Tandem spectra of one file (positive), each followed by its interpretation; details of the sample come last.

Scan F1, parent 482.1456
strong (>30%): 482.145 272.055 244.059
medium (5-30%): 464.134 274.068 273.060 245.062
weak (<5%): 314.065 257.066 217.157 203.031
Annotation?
Ion C25H24NO9+, likely [M+H]+ of C25H23NO9; structure open. tR 5.3 min.
Peak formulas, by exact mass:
- 482.145 precursor
- 464.134 C25H22NO8+ (loss of H2O)
- 274.068 C14H12NO5+
- 272.055 C14H10NO5+
- 244.059 C13H10NO4+

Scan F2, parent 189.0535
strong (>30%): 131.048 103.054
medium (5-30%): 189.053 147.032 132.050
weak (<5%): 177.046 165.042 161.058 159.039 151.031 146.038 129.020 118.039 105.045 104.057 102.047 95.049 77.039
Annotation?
Ion formula C11H9O3+; adduct and structure open. May be an in-source fragment. tR 5.4 min.
Peak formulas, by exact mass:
- 189.053 precursor
- 131.048 C9H7O+ (loss of C2H2O2)
- 103.054 C8H7+ (loss of C3H2O3)

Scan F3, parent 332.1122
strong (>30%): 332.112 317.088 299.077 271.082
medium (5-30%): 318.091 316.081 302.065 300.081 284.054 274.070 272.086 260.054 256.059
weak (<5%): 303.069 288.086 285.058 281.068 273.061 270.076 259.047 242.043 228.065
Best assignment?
Ion C17H18NO6+, likely [M+H]+ of C17H17NO6; structure open. tR 5.4 min.
Peak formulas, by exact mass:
- 332.112 precursor
- 316.081 C16H14NO6+ (loss of CH4)
- 302.065 C15H12NO6+ (loss of C2H6)
- 288.086 C15H14NO5+ (loss of C2H4O)
- 284.054 C15H10NO5+ (loss of C2H8O)
- 274.070 C14H12NO5+ (loss of C3H6O)
- 260.054 C13H10NO5+ (loss of C4H8O)
- 256.059 C14H10NO4+ (loss of C3H8O2)
Chance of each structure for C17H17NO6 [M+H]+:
- 5% 1,6-dihydroxy-2,3,5-trimethoxy-10-methylacridin-9-one, COc1cc2c(c(O)c1OC)c(=O)c1ccc(O)c(OC)c1n2C
- 4% Cuspanine, COc1cc2[nH]c3c(OC)c(OC)ccc3c(=O)c2c(O)c1OC
- 4% Atalafoline, COc1ccc2c(=O)c3c(O)c(OC)c(O)cc3n(C)c2c1OC
- 87% something else

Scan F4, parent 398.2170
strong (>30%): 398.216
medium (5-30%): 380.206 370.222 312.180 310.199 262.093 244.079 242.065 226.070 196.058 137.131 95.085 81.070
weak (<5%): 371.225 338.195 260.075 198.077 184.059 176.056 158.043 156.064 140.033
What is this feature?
Ion formula C20H32NO7+; adduct and structure open. tR 5.4 min.
Peak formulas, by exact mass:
- 398.216 precursor
- 380.206 C20H30NO6+ (loss of H2O)
- 370.222 C19H32NO6+ (loss of CO)
- 338.195 C18H28NO5+ (loss of C2H4O2)
- 312.180 C16H26NO5+ (loss of C4H6O2)
- 310.199 C17H28NO4+ (loss of C3H4O3)
- 260.075 C10H14NO7+
- 244.079 C10H14NO6+
- 242.065 C10H12NO6+
- 226.070 C10H12NO5+
- 196.058 C9H10NO4+
- 184.059 C8H10NO4+
- 176.056 C6H10NO5+
- 158.043 C6H8NO4+
- 156.064 C7H10NO3+
- 140.033 C6H6NO3+
- 137.131 C10H17+
- 95.085 C7H11+
- 81.070 C6H9+

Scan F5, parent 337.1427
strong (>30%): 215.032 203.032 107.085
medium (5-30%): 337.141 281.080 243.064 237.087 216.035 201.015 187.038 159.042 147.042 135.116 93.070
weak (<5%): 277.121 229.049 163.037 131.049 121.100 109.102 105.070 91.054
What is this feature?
Ion formula C21H21O4+; adduct and structure open. tR 5.6 min.
Peak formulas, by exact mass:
- 337.141 precursor
- 281.080 C17H13O4+ (loss of C4H8)
- 243.064 C14H11O4+ (loss of C7H10)
- 229.049 C13H9O4+
- 215.032 C12H7O4+
- 203.032 C11H7O4+
- 187.038 C11H7O3+
- 159.042 C10H7O2+
- 147.042 C9H7O2+
- 135.116 C10H15+
- 131.049 C9H7O+
- 107.085 C8H11+
- 93.070 C7H9+
- 91.054 C7H7+

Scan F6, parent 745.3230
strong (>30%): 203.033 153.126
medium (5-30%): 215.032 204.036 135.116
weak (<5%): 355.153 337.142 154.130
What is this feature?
Ion formula C42H49O12+; adduct and structure open. tR 5.6 min.
Peak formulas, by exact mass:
- 215.032 C12H7O4+
- 203.033 C11H7O4+
- 153.126 C10H17O+
- 135.116 C10H15+
Chance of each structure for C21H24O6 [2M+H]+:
- 30% 6',7'-Dihydroxybergamottin, CC(=CCOc1c2ccoc2cc2oc(=O)ccc12)CCC(O)C(C)(C)O
- 28% CC(=CCOc1c2occc2cc2ccc(=O)oc12)CCC(O)C(C)(C)O
- 42% something else

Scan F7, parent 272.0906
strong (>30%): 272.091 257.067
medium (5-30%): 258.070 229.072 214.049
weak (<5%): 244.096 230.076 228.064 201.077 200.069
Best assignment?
Ion C15H14NO4+, likely [M+H]+ of C15H13NO4; structure open. tR 5.6 min.
Peak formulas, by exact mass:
- 272.091 precursor
- 244.096 C14H14NO3+ (loss of CO)
- 214.049 C12H8NO3+ (loss of C3H6O)

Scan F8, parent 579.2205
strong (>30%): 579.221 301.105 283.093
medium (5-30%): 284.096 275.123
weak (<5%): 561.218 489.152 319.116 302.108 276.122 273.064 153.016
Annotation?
Ion formula C30H36NaO10+; adduct and structure open. tR 5.6 min.
Peak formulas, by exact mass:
- 579.221 precursor
- 319.116 C17H19O6+
- 275.123 C14H20NaO4+

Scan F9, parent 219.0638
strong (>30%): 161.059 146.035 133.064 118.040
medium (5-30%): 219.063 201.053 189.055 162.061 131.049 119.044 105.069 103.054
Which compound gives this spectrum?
Ion formula C12H11O4+; adduct and structure open. tR 5.7 min.
Peak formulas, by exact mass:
- 219.063 precursor
- 201.053 C12H9O3+ (loss of H2O)
- 161.059 C10H9O2+ (loss of C2H2O2)
- 133.064 C9H9O+ (loss of C3H2O3)
- 131.049 C9H7O+ (loss of C3H4O3)
- 105.069 C8H9+
- 103.054 C8H7+

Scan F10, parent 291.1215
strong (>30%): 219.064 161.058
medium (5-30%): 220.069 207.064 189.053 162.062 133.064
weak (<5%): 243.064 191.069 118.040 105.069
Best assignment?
Ion C16H19O5+, likely [M+H]+ of C16H18O5; structure open. tR 5.7 min.
Peak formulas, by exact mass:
- 219.064 C12H11O4+ (loss of C4H8O)
- 207.064 C11H11O4+ (loss of C5H8O)
- 189.053 C11H9O3+
- 161.058 C10H9O2+
- 133.064 C9H9O+
Chance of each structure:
- 15% Isosibiricin, COc1cc(OC)c2ccc(=O)oc2c1CC(=O)C(C)C as [M+H]+
- 4% Sibiricin, COc1cc(OC)c2ccc(=O)oc2c1CC1OC1(C)C as [M+H]+
- 3% Isomexoticin, COc1cc(OC)c2ccc(=O)oc2c1CC(O)C(C)(C)O as [M+H-H2O]+
- 78% something else

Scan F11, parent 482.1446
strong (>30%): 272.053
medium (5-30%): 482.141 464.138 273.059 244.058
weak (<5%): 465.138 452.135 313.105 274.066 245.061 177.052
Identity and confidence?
Ion C25H24NO9+, likely [M+H]+ of C25H23NO9; structure open. tR 5.7 min.
Peak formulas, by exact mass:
- 482.141 precursor
- 272.053 C14H10NO5+
- 244.058 C13H10NO4+

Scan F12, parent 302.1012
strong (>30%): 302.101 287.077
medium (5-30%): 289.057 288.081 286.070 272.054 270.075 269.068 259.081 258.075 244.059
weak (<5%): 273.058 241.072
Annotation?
Ion C16H16NO5+, likely [M+H]+ of C16H15NO5; structure open. tR 5.8 min.
Peak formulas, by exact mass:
- 302.101 precursor
- 286.070 C15H12NO5+ (loss of CH4)
- 272.054 C14H10NO5+ (loss of C2H6)
- 270.075 C15H12NO4+ (loss of CH4O)
- 258.075 C14H12NO4+ (loss of C2H4O)
- 244.059 C13H10NO4+ (loss of C3H6O)
Chance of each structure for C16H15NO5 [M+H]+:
- 32% Citpressine I, COc1cc(O)c2c(=O)c3ccc(O)c(OC)c3n(C)c2c1
- 9% grandisine I, COc1cc(O)c2c(=O)c3ccc(OC)c(O)c3n(C)c2c1
- 59% something else

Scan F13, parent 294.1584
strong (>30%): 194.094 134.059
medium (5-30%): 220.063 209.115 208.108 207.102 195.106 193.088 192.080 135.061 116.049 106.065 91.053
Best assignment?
C18H20N3O+ fits the precursor and fragments; [M+H]+ of C18H19N3O. Structure not assigned. tR 5.8 min.
Peak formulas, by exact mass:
- 194.094 C14H12N+
- 192.080 C14H10N+
- 134.059 C8H8NO+
- 116.049 C8H6N+
- 106.065 C7H8N+
- 91.053 C7H7+

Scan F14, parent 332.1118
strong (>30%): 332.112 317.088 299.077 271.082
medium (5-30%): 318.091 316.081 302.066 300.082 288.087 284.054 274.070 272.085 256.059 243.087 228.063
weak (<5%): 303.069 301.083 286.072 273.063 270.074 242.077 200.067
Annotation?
Ion C17H18NO6+, likely [M+H]+ of C17H17NO6; structure open. Likely class: Quinolines and derivatives. tR 6.0 min.
Peak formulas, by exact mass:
- 332.112 precursor
- 316.081 C16H14NO6+ (loss of CH4)
- 302.066 C15H12NO6+ (loss of C2H6)
- 288.087 C15H14NO5+ (loss of C2H4O)
- 284.054 C15H10NO5+ (loss of C2H8O)
- 274.070 C14H12NO5+ (loss of C3H6O)
- 270.074 C15H12NO4+ (loss of C2H6O2)
- 256.059 C14H10NO4+ (loss of C3H8O2)
- 228.063 C13H10NO3+

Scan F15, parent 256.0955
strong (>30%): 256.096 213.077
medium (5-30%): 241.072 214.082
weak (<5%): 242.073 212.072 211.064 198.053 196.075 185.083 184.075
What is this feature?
Ion C15H14NO3+, likely [M+H]+ of C15H13NO3; structure open. tR 6.0 min.
Peak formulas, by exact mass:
- 256.096 precursor
- 198.053 C12H8NO2+ (loss of C3H6O)
- 196.075 C13H10NO+ (loss of C2H4O2)
- 184.075 C12H10NO+ (loss of C3H4O2)

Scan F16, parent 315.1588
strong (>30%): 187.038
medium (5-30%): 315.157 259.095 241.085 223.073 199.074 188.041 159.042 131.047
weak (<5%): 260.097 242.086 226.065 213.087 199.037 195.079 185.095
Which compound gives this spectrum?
C19H22O4, seen as [M+H]+. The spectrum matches 2-(2-hydroxypropan-2-yl)-9-(3-methylbut-2-enyl)-2,3-dihydrofuro[3,2-g]chromen-7-one, CC(C)=CCc1c2c(cc3ccc(=O)oc13)CC(C(C)(C)O)O2 (MSI level 2). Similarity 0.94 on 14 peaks. tR 6.1 min.
Peak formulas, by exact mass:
- 315.157 precursor
- 259.095 C15H15O4+ (loss of C4H8)
- 241.085 C15H13O3+ (loss of C4H10O)
- 199.074 C13H11O2+
- 199.037 C12H7O3+
- 195.079 C14H11O+
- 187.038 C11H7O3+
- 185.095 C13H13O+
- 159.042 C10H7O2+

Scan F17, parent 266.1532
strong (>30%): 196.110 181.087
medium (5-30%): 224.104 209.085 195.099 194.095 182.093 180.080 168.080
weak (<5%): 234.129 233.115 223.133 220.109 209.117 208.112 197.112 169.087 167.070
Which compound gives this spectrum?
Ion formula C18H20NO+; adduct and structure open. tR 6.1 min.
Peak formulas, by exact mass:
- 224.104 C15H14NO+ (loss of C3H6)
- 220.109 C16H14N+ (loss of C2H6O)
- 196.110 C14H14N+ (loss of C4H6O)
- 194.095 C14H12N+ (loss of C4H8O)
- 180.080 C13H10N+ (loss of C5H10O)
- 168.080 C12H10N+ (loss of C6H10O)

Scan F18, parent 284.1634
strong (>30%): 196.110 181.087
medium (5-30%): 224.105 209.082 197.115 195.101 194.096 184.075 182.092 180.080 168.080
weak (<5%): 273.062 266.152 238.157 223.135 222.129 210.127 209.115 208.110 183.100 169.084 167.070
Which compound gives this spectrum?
Ion C18H22NO2+, likely [M+H]+ of C18H21NO2; structure open. tR 6.1 min.
Peak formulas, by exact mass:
- 238.157 C17H20N+ (loss of CH2O2)
- 224.105 C15H14NO+ (loss of C3H8O)
- 196.110 C14H14N+ (loss of C4H8O2)
- 194.096 C14H12N+ (loss of C4H10O2)
- 184.075 C12H10NO+
- 180.080 C13H10N+
- 168.080 C12H10N+

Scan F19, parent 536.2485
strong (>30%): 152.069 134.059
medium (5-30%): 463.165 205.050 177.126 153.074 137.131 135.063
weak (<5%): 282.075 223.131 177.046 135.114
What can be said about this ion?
Unknown. tR 6.2 min.

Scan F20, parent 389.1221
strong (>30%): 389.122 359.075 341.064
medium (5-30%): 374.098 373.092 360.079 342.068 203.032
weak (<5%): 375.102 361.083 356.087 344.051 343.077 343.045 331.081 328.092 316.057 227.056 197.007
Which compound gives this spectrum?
[M+H]+, C20H20O8, COc1ccc(-c2cc(=O)c3c(O)c(OC)c(OC)c(OC)c3o2)cc1OC, 5-Demethylnobiletin [level 2]. tR 6.3 min.
Peak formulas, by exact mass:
- 389.122 precursor
- 373.092 C19H17O8+ (loss of CH4)
- 359.075 C18H15O8+ (loss of C2H6)
- 343.077 C18H15O7+ (loss of C2H6O)
- 341.064 C18H13O7+ (loss of C2H8O)
- 331.081 C17H15O7+ (loss of C3H6O)
- 197.007 C8H5O6+

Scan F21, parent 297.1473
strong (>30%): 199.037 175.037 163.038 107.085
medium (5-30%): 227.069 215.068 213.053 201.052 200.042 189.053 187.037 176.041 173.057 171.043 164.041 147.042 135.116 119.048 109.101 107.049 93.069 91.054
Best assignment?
Ion formula C19H21O3+; adduct and structure open. tR 6.4 min.
Peak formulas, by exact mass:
- 227.069 C14H11O3+ (loss of C5H10)
- 215.068 C13H11O3+ (loss of C6H10)
- 213.053 C13H9O3+ (loss of C6H12)
- 201.052 C12H9O3+ (loss of C7H12)
- 199.037 C12H7O3+ (loss of C7H14)
- 189.053 C11H9O3+
- 187.037 C11H7O3+
- 175.037 C10H7O3+
- 173.057 C11H9O2+
- 171.043 C11H7O2+
- 163.038 C9H7O3+
- 147.042 C9H7O2+
- 135.116 C10H15+
- 119.048 C8H7O+
- 109.101 C8H13+
- 107.085 C8H11+
- 107.049 C7H7O+
- 93.069 C7H9+
- 91.054 C7H7+

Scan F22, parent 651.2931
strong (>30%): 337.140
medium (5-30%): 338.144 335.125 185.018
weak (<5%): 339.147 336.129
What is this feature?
Ion formula C38H44NaO8+; adduct and structure open. This ion alone may not settle the call. tR 6.4 min.
Peak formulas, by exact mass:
- 185.018 C9H6NaO3+

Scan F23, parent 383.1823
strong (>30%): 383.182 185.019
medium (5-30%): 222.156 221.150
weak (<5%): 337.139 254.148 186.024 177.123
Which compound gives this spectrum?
Ion C21H28NaO5+, likely [M+Na]+ of C21H28O5; structure open. tR 6.4 min.
Peak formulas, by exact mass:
- 383.182 precursor
- 337.139 C19H22NaO4+ (loss of C2H6O)
- 221.150 C12H22NaO2+
- 185.019 C9H6NaO3+
- 177.123 C10H18NaO+
Chance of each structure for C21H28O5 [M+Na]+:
- 45% 7'-O-Ethylmarmi, CCOC(C)(C)C(O)CCC(C)=CCOc1ccc2ccc(=O)oc2c1
- 3% CCOC(CCC(C)=CCOc1ccc2ccc(=O)oc2c1)C(C)(C)O (in silico)
- 52% something else

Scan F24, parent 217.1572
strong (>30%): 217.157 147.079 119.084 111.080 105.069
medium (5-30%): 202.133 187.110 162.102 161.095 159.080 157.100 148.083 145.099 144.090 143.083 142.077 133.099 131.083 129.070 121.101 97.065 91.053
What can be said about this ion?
Ion formula C15H21O+; adduct and structure open. tR 6.6 min.
Peak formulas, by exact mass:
- 217.157 precursor
- 187.110 C13H15O+ (loss of C2H6)
- 161.095 C11H13O+ (loss of C4H8)
- 159.080 C11H11O+ (loss of C4H10)
- 157.100 C12H13+ (loss of C3H8O)
- 147.079 C10H11O+ (loss of C5H10)
- 145.099 C11H13+ (loss of C4H8O)
- 133.099 C10H13+ (loss of C5H8O)
- 131.083 C10H11+ (loss of C5H10O)
- 129.070 C10H9+ (loss of C5H12O)
- 121.101 C9H13+ (loss of C6H8O)
- 119.084 C9H11+ (loss of C6H10O)
- 111.080 C7H11O+
- 105.069 C8H9+
- 97.065 C6H9O+
- 91.053 C7H7+

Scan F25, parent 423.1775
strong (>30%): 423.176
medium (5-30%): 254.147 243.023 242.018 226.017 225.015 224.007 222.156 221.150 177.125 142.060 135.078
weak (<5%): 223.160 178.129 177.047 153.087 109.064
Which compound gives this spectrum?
Ion C23H28NaO6+, likely [M+Na]+ of C23H28O6; structure open. tR 6.8 min.
Peak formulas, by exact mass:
- 423.176 precursor
- 243.023 C11H8NaO5+
- 153.087 C7H14NaO2+
- 109.064 C7H9O+
Chance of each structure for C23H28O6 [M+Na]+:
- 30% CCOC(C)(C)C(O)CCC(C)=CCOc1c2ccoc2cc2oc(=O)ccc12
- 9% CCOC(CCC(C)=CCOc1c2occc2cc2ccc(=O)oc12)C(C)(C)O
- 6% CCOC(CCC(C)=CCOc1c2ccoc2cc2oc(=O)ccc12)C(C)(C)O (in silico)
- 55% something else

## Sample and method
Source given for the study: food metagenome
MS platform: maXis
Run details: extract: ethanol-water (19:1); setting: solid material, frozen; material: Orange_raw; method: C18 reverse phase UHPLC, ESI positive, Bruker maXis impact HD; food category: food_source_plant
Data set: GFOP - Food - Beverage - Data set 1
Accession: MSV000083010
